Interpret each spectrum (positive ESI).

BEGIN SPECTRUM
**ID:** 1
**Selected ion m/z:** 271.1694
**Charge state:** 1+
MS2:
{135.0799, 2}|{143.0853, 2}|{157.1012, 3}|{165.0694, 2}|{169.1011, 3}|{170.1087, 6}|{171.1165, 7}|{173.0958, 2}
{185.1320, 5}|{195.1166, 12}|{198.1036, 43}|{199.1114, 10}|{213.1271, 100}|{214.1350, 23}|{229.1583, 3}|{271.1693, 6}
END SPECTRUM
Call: Ion formula C18H23O2+; adduct and structure open. Estimated probability 1.00. Retention time: 10.0 min.
Assigned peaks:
171.1165: C13H15+ (C5H8O2 lost)
185.1320: C14H17+ (C4H6O2 lost)
195.1166: C15H15+ (C3H8O2 lost)
198.1036: C14H14O+•
199.1114: C14H15O+ (C4H8O lost)
213.1271: C15H17O+ (C3H6O lost)
214.1350: C15H18O+•
271.1693: precursor

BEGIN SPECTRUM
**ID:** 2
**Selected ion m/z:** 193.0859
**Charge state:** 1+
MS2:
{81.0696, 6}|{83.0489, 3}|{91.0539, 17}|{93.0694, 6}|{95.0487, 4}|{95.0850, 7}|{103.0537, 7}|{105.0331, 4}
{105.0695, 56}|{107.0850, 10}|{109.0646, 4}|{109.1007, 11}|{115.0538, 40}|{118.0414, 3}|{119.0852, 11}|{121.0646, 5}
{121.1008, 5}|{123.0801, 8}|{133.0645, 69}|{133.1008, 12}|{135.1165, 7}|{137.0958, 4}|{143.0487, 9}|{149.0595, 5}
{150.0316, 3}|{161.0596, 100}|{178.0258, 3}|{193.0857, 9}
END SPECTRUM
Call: Ion formula C11H13O3+; adduct and structure open. Estimated probability 1.00. Retention time: 10.0 min.
Assigned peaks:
81.0696: C6H9+ (C5H4O3 lost)
91.0539: C7H7+ (C4H6O3 lost)
93.0694: C7H9+ (C4H4O3 lost)
95.0487: C6H7O+ (C5H6O2 lost)
95.0850: C7H11+ (C4H2O3 lost)
103.0537: C8H7+ (C3H6O3 lost)
105.0331: C7H5O+ (C4H8O2 lost)
105.0695: C8H9+ (C3H4O3 lost)
107.0850: C8H11+ (C3H2O3 lost)
109.1007: C8H13+ (C3O3 lost)
115.0538: C9H7+ (C2H6O3 lost)
119.0852: C9H11+ (C2H2O3 lost)
121.0646: C8H9O+ (C3H4O2 lost)
121.1008: C9H13+ (C2O3 lost)
123.0801: C8H11O+ (C3H2O2 lost)
133.0645: C9H9O+ (C2H4O2 lost)
137.0958: C9H13O+ (C2O2 lost)
143.0487: C10H7O+ (CH6O2 lost)
149.0595: C9H9O2+ (C2H4O lost)
161.0596: C10H9O2+ (CH4O lost)
193.0857: precursor

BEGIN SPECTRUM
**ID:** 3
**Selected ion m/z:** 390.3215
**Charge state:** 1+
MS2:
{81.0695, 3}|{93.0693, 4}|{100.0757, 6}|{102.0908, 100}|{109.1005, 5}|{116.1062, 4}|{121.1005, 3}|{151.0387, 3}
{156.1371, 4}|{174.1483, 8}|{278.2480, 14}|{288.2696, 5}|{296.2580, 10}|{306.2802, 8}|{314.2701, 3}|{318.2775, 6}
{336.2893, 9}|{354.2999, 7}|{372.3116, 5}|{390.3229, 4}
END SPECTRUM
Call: C21H44NO5+; most likely C21H43NO5 as [M+H]+. No structure assigned. Estimated probability 0.82. Retention time: 10.0 min.
Assigned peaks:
93.0693: C7H9+
100.0757: C5H10NO+
102.0908: C5H12NO+
109.1005: C8H13+
116.1062: C6H14NO+
156.1371: C9H18NO+
174.1483: C9H20NO2+
296.2580: C18H34NO2+ (C3H10O3 lost)
318.2775: C21H36NO+ (H8O4 lost)
336.2893: C21H38NO2+ (3 H2O lost)
354.2999: C21H40NO3+ (2 H2O lost)
390.3229: precursor

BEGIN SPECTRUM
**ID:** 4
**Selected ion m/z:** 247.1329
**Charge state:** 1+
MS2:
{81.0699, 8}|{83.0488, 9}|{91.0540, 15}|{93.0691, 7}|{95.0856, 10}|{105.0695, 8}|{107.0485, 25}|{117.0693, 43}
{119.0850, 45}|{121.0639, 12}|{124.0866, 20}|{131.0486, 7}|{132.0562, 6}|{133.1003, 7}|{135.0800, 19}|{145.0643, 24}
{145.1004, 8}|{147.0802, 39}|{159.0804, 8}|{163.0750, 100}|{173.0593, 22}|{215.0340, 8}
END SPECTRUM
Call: Ion formula C15H19O3+; adduct and structure open. Estimated probability 1.00. Retention time: 10.1 min.
Assigned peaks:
81.0699: C6H9+ (C9H10O3 lost)
83.0488: C5H7O+ (C10H12O2 lost)
91.0540: C7H7+ (C8H12O3 lost)
93.0691: C7H9+ (C8H10O3 lost)
95.0856: C7H11+ (C8H8O3 lost)
105.0695: C8H9+ (C7H10O3 lost)
107.0485: C7H7O+ (C8H12O2 lost)
117.0693: C9H9+ (C6H10O3 lost)
119.0850: C9H11+ (C6H8O3 lost)
121.0639: C8H9O+ (C7H10O2 lost)
131.0486: C9H7O+ (C6H12O2 lost)
133.1003: C10H13+ (C5H6O3 lost)
135.0800: C9H11O+ (C6H8O2 lost)
145.0643: C10H9O+ (C5H10O2 lost)
145.1004: C11H13+ (C4H6O3 lost)
147.0802: C10H11O+ (C5H8O2 lost)
159.0804: C11H11O+ (C4H8O2 lost)
163.0750: C10H11O2+ (C5H8O lost)
173.0593: C11H9O2+ (C4H10O lost)

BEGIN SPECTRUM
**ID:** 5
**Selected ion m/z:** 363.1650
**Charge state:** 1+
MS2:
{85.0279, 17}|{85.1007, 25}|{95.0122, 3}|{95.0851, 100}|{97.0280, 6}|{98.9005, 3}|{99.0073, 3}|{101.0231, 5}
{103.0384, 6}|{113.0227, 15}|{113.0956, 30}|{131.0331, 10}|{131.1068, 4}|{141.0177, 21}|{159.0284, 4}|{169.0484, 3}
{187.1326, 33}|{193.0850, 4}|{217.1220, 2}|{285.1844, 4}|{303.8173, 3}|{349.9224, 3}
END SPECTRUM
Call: Ion formula C16H27O9+; adduct and structure open. Estimated probability 1.00. Retention time: 10.1 min.
Assigned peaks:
85.0279: C4H5O2+
85.1007: C6H13+
95.0851: C7H11+
97.0280: C5H5O2+
101.0231: C4H5O3+
103.0384: C4H7O3+
113.0227: C5H5O3+
113.0956: C7H13O+
131.0331: C5H7O4+
141.0177: C6H5O4+
187.1326: C10H19O3+ (C6H8O6 lost)

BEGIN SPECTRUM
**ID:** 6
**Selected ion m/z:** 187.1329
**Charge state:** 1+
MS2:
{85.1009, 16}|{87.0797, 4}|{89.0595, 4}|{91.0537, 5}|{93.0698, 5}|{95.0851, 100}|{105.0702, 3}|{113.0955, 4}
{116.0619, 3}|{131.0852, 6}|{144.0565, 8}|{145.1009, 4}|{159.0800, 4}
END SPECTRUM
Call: Ion formula C10H19O3+; adduct and structure open. Estimated probability 0.99. Retention time: 10.1 min.
Assigned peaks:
85.1009: C6H13+ (C4H6O3 lost)
89.0595: C4H9O2+ (C6H10O lost)
91.0537: C7H7+ (C3H12O3 lost)
93.0698: C7H9+ (C3H10O3 lost)
95.0851: C7H11+ (C3H8O3 lost)

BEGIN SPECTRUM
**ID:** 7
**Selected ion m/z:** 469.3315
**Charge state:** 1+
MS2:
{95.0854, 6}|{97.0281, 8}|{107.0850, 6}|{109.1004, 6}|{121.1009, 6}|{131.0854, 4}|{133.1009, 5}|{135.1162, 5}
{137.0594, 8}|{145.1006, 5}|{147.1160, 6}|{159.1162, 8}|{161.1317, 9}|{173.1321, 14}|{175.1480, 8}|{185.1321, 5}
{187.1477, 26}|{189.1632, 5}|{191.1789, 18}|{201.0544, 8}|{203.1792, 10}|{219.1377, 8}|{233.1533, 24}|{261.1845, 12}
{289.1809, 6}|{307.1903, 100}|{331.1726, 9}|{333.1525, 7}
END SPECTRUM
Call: Ion formula C30H45O4+; adduct and structure open. Estimated probability 0.95. Retention time: 10.1 min.
Assigned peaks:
95.0854: C7H11+
97.0281: C5H5O2+
107.0850: C8H11+
109.1004: C8H13+
121.1009: C9H13+
131.0854: C10H11+
133.1009: C10H13+
135.1162: C10H15+
137.0594: C8H9O2+
145.1006: C11H13+
147.1160: C11H15+
159.1162: C12H15+
161.1317: C12H17+
173.1321: C13H17+
175.1480: C13H19+
185.1321: C14H17+
187.1477: C14H19+
189.1632: C14H21+
191.1789: C14H23+
201.0544: C12H9O3+
203.1792: C15H23+
219.1377: C14H19O2+
233.1533: C15H21O2+
261.1845: C17H25O2+
307.1903: C18H27O4+ (C12H18 lost)
Ranked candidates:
CC1(C(=O)O)CCC2(C(=O)O)CCC3(C)C(=CCC4C5(C)CCC(O)C(C)(C)C5CCC43C)C2C1 as [M+H-H2O]+: 6%
Glabrolide, CC12CC(OC1=O)C1(C)CCC3(C)C(=CC(=O)C4C5(C)CCC(O)C(C)(C)C5CCC43C)C1C2 as [M+H]+: 4%
none of these: 90%

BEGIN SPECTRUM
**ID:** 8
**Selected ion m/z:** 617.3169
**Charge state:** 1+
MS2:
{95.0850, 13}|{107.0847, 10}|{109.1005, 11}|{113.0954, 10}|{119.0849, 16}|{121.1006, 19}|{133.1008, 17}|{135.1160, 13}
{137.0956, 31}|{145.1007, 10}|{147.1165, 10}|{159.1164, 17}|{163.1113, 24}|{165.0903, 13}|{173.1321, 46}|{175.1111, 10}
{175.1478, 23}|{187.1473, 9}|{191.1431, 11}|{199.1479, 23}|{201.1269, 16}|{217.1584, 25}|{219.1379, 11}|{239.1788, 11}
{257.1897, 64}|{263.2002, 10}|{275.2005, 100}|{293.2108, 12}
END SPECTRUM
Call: Ion formula C30H49O13+; adduct and structure open. Estimated probability 0.97. Retention time: 10.2 min.
Assigned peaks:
95.0850: C7H11+
107.0847: C8H11+
109.1005: C8H13+
113.0954: C7H13O+
119.0849: C9H11+
121.1006: C9H13+
133.1008: C10H13+
135.1160: C10H15+
137.0956: C9H13O+
145.1007: C11H13+
147.1165: C11H15+
159.1164: C12H15+
163.1113: C11H15O+
165.0903: C10H13O2+
173.1321: C13H17+
175.1111: C12H15O+
175.1478: C13H19+
187.1473: C14H19+
191.1431: C13H19O+
199.1479: C15H19+
201.1269: C14H17O+
217.1584: C15H21O+
219.1379: C14H19O2+
239.1788: C18H23+
257.1897: C18H25O+
263.2002: C17H27O2+
275.2005: C18H27O2+
293.2108: C18H29O3+

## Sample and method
Organism or sample type: Sorghum bicolor
MS platform: Orbitrap Fusion
Preparation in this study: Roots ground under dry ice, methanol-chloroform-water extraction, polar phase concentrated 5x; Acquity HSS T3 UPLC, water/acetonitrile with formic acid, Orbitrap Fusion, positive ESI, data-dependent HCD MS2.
Material: root
Strain: accession PI29
Method: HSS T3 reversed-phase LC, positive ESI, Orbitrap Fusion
Dataset: Sorghum Root Metabolomics
